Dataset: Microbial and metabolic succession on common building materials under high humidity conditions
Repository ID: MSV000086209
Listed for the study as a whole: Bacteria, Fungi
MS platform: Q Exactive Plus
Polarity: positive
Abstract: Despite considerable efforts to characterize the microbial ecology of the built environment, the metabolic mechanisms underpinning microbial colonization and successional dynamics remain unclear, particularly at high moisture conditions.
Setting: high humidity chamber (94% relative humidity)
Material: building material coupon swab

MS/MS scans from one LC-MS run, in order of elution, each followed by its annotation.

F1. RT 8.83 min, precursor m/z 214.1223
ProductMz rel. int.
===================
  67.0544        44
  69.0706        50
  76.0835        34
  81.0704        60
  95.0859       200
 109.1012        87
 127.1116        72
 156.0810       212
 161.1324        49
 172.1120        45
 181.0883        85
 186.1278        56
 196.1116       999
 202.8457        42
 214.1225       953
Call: Likely formula C14H15NO ([M+H]+, ion C14H16NO+). Confidence 0.87.
Chance of each structure for C14H15NO [M+H]+: [6-[(1E)-3-methylbuta-1,3-dienyl]-1H-indol-3-yl]methanol, C=C(C)C=Cc1ccc2c(CO)c[nH]c2c1: 0.10; not listed: 0.90
Assigned peaks: 67.0544 = C5H7+; 69.0706 = C5H9+; 81.0704 = C6H9+; 95.0859 = C7H11+; 109.1012 = C8H13+; 156.0810 = C11H10N+ (loss of C3H6O); 172.1120 = C12H14N+ (loss of C2H2O); 186.1278 = C13H16N+ (loss of CO); 196.1116 = C14H14N+ (loss of H2O); 214.1225 = precursor

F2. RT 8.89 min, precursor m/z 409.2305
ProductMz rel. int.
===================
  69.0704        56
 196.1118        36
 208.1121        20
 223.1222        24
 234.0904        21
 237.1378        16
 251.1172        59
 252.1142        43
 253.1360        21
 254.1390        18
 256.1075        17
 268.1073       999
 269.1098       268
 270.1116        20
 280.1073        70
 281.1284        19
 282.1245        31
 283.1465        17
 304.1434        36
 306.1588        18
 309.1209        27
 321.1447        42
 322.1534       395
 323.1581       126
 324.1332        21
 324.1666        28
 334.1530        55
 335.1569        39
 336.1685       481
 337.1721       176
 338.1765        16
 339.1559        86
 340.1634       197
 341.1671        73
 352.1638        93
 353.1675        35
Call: Unassigned.

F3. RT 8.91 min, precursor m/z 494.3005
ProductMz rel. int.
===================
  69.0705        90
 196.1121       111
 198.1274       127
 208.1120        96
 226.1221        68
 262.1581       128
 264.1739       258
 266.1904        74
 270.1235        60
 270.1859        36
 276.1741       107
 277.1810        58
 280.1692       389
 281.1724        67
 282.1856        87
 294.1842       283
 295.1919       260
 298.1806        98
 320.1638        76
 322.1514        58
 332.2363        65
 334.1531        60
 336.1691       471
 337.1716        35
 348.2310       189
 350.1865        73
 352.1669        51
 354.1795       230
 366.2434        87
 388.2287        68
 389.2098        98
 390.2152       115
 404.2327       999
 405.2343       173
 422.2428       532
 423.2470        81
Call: Likely formula C29H39N3O4 ([M+H]+, ion C29H40N3O4+). Confidence 0.93.
Assigned peaks: 69.0705 = C5H9+; 196.1121 = C14H14N+; 198.1274 = C14H16N+; 208.1120 = C15H14N+; 226.1221 = C15H16NO+; 262.1581 = C19H20N+; 264.1739 = C19H22N+; 266.1904 = C19H24N+; 270.1235 = C15H16N3O2+; 276.1741 = C20H22N+; 277.1810 = C17H25O3+; 280.1692 = C19H22NO+; 282.1856 = C19H24NO+; 294.1842 = C20H24NO+; 295.1919 = C20H25NO+•; 298.1806 = C19H24NO2+; 320.1638 = C21H22NO2+; 332.2363 = C24H30N+; 336.1691 = C20H22N3O2+; 348.2310 = C24H30NO+; 350.1865 = C21H24N3O2+; 366.2434 = C24H32NO2+; 388.2287 = C26H30NO2+; 404.2327 = C25H30N3O2+ (loss of C4H10O2); 422.2428 = C25H32N3O3+ (loss of C4H8O)
